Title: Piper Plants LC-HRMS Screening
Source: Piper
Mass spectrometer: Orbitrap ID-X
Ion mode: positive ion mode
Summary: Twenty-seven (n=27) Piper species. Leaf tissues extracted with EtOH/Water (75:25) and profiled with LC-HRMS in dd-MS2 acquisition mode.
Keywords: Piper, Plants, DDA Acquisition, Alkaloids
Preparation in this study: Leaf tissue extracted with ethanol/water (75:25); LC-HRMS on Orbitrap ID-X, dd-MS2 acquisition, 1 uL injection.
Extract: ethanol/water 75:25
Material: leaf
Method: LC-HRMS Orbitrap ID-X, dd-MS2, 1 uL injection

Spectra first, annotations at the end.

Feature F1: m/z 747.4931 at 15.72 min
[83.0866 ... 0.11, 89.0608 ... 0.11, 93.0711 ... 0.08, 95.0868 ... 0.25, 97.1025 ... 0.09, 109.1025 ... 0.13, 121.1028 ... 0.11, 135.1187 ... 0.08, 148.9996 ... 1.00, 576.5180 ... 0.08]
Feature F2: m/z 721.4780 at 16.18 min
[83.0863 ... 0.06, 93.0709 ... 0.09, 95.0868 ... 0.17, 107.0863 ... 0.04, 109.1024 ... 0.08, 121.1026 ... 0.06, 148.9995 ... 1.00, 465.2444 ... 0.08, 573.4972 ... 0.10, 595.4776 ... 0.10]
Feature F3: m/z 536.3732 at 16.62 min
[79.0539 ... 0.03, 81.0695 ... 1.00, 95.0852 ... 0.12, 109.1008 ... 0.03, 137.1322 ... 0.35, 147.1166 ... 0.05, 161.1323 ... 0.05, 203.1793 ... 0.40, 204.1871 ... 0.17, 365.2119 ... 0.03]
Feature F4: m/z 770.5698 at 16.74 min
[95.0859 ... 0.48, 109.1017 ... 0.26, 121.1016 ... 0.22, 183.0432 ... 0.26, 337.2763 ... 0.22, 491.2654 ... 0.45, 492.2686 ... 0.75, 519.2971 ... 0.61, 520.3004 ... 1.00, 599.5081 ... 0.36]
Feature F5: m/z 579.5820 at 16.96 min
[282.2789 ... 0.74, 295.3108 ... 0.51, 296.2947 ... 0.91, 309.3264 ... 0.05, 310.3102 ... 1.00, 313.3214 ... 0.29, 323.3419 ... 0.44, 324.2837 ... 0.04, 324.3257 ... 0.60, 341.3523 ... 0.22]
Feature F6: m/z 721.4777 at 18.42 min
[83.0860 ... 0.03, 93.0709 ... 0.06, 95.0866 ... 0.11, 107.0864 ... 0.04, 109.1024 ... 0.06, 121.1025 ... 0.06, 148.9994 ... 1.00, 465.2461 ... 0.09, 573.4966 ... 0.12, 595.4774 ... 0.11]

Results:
F1 (747.4931): Composition C41H73NaO8P+; not identified further. Another ion of the same compound would help confirm this.
F2 (721.4780): Composition C39H71NaO8P+; not identified further. Another ion of the same compound would help confirm this.
F3 (536.3732): Tentative composition C34H50NO4+.
F4 (770.5698): Main product ions: 520.3004 C25H47NO8P+, 183.0432 C12H7O2+, 95.0859 C7H11+. Composition C43H81NO8P+; not identified further.
F5 (579.5820): C37H75N2O2+; most likely C37H74N2O2 as [M+H]+. No structure assigned.
F6 (721.4777): Composition C39H71NaO8P+; not identified further. Another ion of the same compound would help confirm this.
